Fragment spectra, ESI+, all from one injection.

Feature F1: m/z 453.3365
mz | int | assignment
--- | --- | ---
57.0704 | 999 | C4H9+
109.1013 | 68 | C8H13+
139.0756 | 39 | 
149.1326 | 43 | C11H17+
167.1432 | 40 | 
195.1380 | 103 | C12H19O2+
311.2004 | 188 | C21H27O2+ (loss of C9H18O)
367.2636 | 753 | C25H35O2+ (loss of C5H10O)
368.2671 | 108 | 
453.3368 | 340 | precursor
Ion formula C30H45O3+; adduct and structure open. Retention 344 s.

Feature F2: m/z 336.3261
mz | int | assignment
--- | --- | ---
69.0703 | 566 | C5H9+
81.0701 | 796 | C6H9+
83.0857 | 580 | C6H11+
95.0856 | 999 | C7H11+
97.1013 | 531 | C7H13+
109.1014 | 673 | C8H13+
121.1012 | 310 | C9H13+
123.1170 | 355 | C9H15+
319.2998 | 875 | C22H39O+ (loss of NH3)
336.3262 | 374 | precursor
Likely formula C22H41NO ([M+H]+, ion C22H42NO+). Retention 352 s.

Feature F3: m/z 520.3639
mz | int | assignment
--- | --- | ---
57.0704 | 367 | C4H9+
153.0912 | 74 | C9H13O2+
181.0865 | 76 | C10H13O3+
221.0815 | 124 | C12H13O4+
277.1438 | 373 | C16H21O4+
332.1985 | 149 | C20H28O4+•
333.2061 | 999 | C20H29O4+ (loss of C10H21NO2)
334.2097 | 98 | 
389.2691 | 293 | C24H37O4+ (loss of C6H13NO2)
503.3377 | 127 | C30H47O6+ (loss of NH3)
Best ion formula, uncertain: C30H50NO6+. Retention 340 s.

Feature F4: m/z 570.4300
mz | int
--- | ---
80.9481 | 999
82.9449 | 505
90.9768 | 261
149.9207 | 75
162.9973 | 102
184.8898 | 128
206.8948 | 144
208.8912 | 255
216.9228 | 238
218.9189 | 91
No annotation. Retention 491 s.

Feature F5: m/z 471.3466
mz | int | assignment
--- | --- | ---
57.0704 | 999 | C4H9+
109.1013 | 71 | C8H13+
151.1483 | 45 | C11H19+
167.1431 | 43 | C11H19O+
195.1381 | 134 | C12H19O2+
311.2003 | 186 | C21H27O2+ (loss of C9H20O2)
367.2636 | 837 | C25H35O2+ (loss of C5H12O2)
368.2671 | 119 | 
453.3368 | 775 | C30H45O3+ (loss of H2O)
454.3400 | 142 | 
Ion formula C30H47O4+; adduct and structure open. Retention 343 s.

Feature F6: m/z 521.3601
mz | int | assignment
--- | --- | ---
57.0703 | 100 | C4H9+
58.0738 | 20 | 
66.0095 | 11 | C4H2O+•
95.0077 | 12 | 
190.9021 | 21 | 
233.1537 | 14 | C15H21O2+
311.2935 | 57 | C20H39O2+
342.2314 | 11 | 
434.2684 | 13 | 
521.3611 | 999 | precursor
Ion formula C32H50NaO4+; adduct and structure open. Another ion of the same compound would help confirm this. Retention 360 s.

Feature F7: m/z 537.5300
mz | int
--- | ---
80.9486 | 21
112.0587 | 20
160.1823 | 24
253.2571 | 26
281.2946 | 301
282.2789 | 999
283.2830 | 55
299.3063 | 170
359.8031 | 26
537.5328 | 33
No annotation. Retention 420 s.

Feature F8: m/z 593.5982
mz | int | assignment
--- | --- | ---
309.3261 | 295 | C20H41N2+
310.3098 | 999 | C20H40NO+
311.3139 | 108 | 
327.3369 | 231 | C20H43N2O+
593.5959 | 59 | precursor
Ion formula C38H77N2O2+; adduct and structure open. Likely class: Fatty Acyls. Retention 427 s.

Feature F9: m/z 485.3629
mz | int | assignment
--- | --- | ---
57.0704 | 999 | C4H9+
71.0859 | 97 | C5H11+
109.1013 | 102 | C8H13+
151.1484 | 65 | C11H19+
167.1432 | 64 | C11H19O+
195.1382 | 228 | C12H19O2+
325.2166 | 105 | C22H29O2+ (loss of C9H20O2)
381.2794 | 880 | C26H37O2+ (loss of C5H12O2)
382.2828 | 96 | 
467.3525 | 372 | C31H47O3+ (loss of H2O)
Ion formula C31H49O4+; adduct and structure open. Retention 355 s.

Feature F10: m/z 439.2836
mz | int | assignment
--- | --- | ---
57.0704 | 212 | C4H9+
177.0912 | 82 | C11H13O2+
233.1184 | 108 | C14H17O3+
233.1537 | 324 | C15H21O2+
347.1862 | 63 | 
365.2116 | 113 | C24H29O3+ (loss of C4H10O)
405.2430 | 93 | C27H33O3+ (loss of CH6O)
421.2743 | 999 | C28H37O3+ (loss of H2O)
422.2779 | 143 | 
439.2842 | 378 | precursor
Ion formula C28H39O4+; adduct and structure open. Retention 338 s.

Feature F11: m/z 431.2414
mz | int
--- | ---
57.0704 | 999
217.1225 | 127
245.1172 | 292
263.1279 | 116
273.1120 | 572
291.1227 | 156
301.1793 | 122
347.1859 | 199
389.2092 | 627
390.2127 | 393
Unassigned. Retention 338 s.

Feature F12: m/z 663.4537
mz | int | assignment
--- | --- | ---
57.0704 | 131 | C4H9+
80.9481 | 72 | 
327.0792 | 108 | 
383.1427 | 512 | C22H24O4P+
383.1843 | 71 | 
439.2027 | 679 | C26H32O4P+
495.2667 | 999 | C30H40O4P+ (loss of C12H24)
496.2683 | 107 | 
551.3298 | 551 | C34H48O4P+ (loss of C8H16)
607.3933 | 286 | C38H56O4P+ (loss of C4H8)
Ion formula C42H64O4P+; adduct and structure open. Likely class: Organic phosphoric acids and derivatives. Retention 452 s.

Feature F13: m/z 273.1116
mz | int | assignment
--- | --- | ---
57.0704 | 180 | C4H9+
135.0443 | 205 | C8H7O2+ (loss of C8H10O2)
161.0600 | 205 | C10H9O2+ (loss of C6H8O2)
199.1120 | 273 | C14H15O+ (loss of C2H2O3)
217.0886 | 170 | 
217.1227 | 538 | C14H17O2+ (loss of C2O2)
227.1071 | 276 | C15H15O2+ (loss of CH2O2)
245.1176 | 702 | C15H17O3+ (loss of CO)
255.1016 | 182 | C16H15O3+ (loss of H2O)
273.1119 | 999 | precursor
Ion formula C16H17O4+; adduct and structure open. Retention 339 s.

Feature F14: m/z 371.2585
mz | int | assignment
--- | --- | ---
57.0704 | 484 | C4H9+
203.0707 | 620 | C12H11O3+ (loss of C12H24)
213.1281 | 70 | C15H17O+ (loss of C9H18O2)
241.1218 | 163 | C16H17O2+ (loss of C8H18O)
259.1328 | 713 | C16H19O3+ (loss of C8H16)
269.1897 | 148 | C19H25O+ (loss of C5H10O2)
297.1845 | 443 | C20H25O2+ (loss of C4H10O)
315.1957 | 999 | C20H27O3+ (loss of C4H8)
316.1979 | 75 | 
371.2589 | 564 | precursor
Ion formula C24H35O3+; adduct and structure open. Retention 343 s.

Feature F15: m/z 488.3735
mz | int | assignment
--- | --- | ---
57.0704 | 630 | C4H9+
109.1014 | 43 | C8H13+
167.1432 | 33 | 
195.1383 | 92 | C12H19O2+
311.2005 | 87 | 
367.2639 | 528 | 
368.2672 | 73 | 
397.2740 | 29 | 
453.3371 | 999 | C30H45O3+ (loss of H2O + NH3)
454.3405 | 174 | 
Likely formula C30H46O4 ([M+NH4]+, ion C30H50NO4+). Retention 344 s.

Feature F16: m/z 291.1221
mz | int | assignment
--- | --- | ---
57.0704 | 999 | C4H9+
149.0600 | 97 | C9H9O2+ (loss of C7H10O3)
189.1276 | 190 | C13H17O+ (loss of C3H2O4)
205.1225 | 102 | C13H17O2+ (loss of C3H2O3)
217.1226 | 133 | C14H17O2+ (loss of C2H2O3)
235.1331 | 389 | C14H19O3+ (loss of C2O2)
245.1172 | 115 | C15H17O3+ (loss of CH2O2)
263.1279 | 138 | C15H19O4+ (loss of CO)
273.1841 | 58 | 
291.1228 | 66 | precursor
Best ion formula, uncertain: C16H19O5+. Retention 339 s.

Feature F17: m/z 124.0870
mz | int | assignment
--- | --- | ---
82.0654 | 5 | C5H8N+ (loss of CH2N2)
83.0606 | 49 | C4H7N2+ (loss of C2H3N)
84.0446 | 38 | 
84.0557 | 14 | C3H6N3+ (loss of C3H4)
107.0605 | 25 | C6H7N2+ (loss of NH3)
124.0871 | 999 | precursor
Ion formula C6H10N3+; adduct and structure open. Retention 432 s.

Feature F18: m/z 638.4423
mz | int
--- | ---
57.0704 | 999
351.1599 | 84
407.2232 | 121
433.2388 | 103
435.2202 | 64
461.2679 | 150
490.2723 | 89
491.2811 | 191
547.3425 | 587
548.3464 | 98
Unknown. Retention 355 s.

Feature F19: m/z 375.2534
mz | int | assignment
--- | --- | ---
57.0704 | 999 | C4H9+
127.0755 | 190 | C7H11O2+
193.1225 | 97 | C12H17O2+ (loss of C11H18O2)
217.1226 | 64 | C14H17O2+ (loss of C9H18O2)
235.1330 | 108 | C14H19O3+ (loss of C9H16O)
245.1173 | 66 | C15H17O3+ (loss of C8H18O)
249.1849 | 67 | C16H25O2+ (loss of C7H10O2)
291.1951 | 210 | C18H27O3+ (loss of C5H8O)
301.1793 | 165 | C19H25O3+ (loss of C4H10O)
375.2527 | 74 | precursor
Ion formula C23H35O4+; adduct and structure open. Retention 340 s.

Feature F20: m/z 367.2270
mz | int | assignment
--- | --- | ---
57.0704 | 355 | C4H9+
227.1064 | 31 | C15H15O2+ (loss of C9H16O)
237.0911 | 132 | C16H13O2+ (loss of C8H18O)
255.1018 | 56 | C16H15O3+ (loss of C8H16)
283.1695 | 28 | C19H23O2+ (loss of C5H8O)
293.1529 | 81 | C20H21O2+ (loss of C4H10O)
311.1653 | 32 | C20H23O3+ (loss of C4H8)
325.1813 | 38 | C21H25O3+ (loss of C3H6)
349.2169 | 91 | C24H29O2+ (loss of H2O)
367.2273 | 999 | precursor
Ion formula C24H31O3+; adduct and structure open. Retention 339 s.

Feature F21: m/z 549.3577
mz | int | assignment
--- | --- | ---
57.0704 | 999 | C4H9+
233.1902 | 133 | C16H25O+
317.1547 | 78 | C22H21O2+
335.1637 | 136 | C22H23O3+
391.2278 | 67 | C26H31O3+ (loss of C9H18O2)
418.2146 | 113 | C27H30O4+•
419.2207 | 88 | C27H31O4+ (loss of C8H18O)
474.2765 | 199 | C31H38O4+•
475.2843 | 178 | C31H39O4+ (loss of C4H10O)
531.3439 | 97 | 
Best ion formula, uncertain: C35H49O5+. Retention 367 s.

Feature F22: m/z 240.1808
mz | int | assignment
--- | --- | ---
73.0290 | 221 | C3H5O2+ (loss of C7H21NO3)
84.9599 | 431 | 
89.0599 | 999 | C4H9O2+ (loss of C6H17NO3)
102.9709 | 104 | 
133.0861 | 389 | 
155.9758 | 75 | 
178.9514 | 72 | 
195.1233 | 634 | C8H19O5+ (loss of C2H7N)
216.9804 | 69 | 
222.9004 | 78 | 
Ion formula C10H26NO5+; adduct and structure open. Another ion of the same compound would help confirm this. Retention 533 s.

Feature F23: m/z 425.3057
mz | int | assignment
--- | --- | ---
57.0704 | 244 | C4H9+
135.0806 | 566 | C9H11O+
163.0756 | 126 | C10H11O2+
191.1432 | 164 | C13H19O+
233.1538 | 319 | C15H21O2+ (loss of C13H20O)
257.1173 | 293 | C16H17O3+ (loss of C12H24)
313.1798 | 220 | C20H25O3+ (loss of C8H16)
369.2431 | 999 | C24H33O3+ (loss of C4H8)
370.2467 | 141 | 
425.3053 | 415 | precursor
Ion formula C28H41O3+; adduct and structure open. Retention 357 s.

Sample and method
Source given for the study: environmental samples
Acquired on: Q Exactive
Preparation in this study: C18 reversed-phase UHPLC on a Thermo Q Exactive, positive-mode data-dependent LC-MS/MS.
This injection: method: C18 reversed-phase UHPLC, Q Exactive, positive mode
Study: EMP 500 Metabolomics
MassIVE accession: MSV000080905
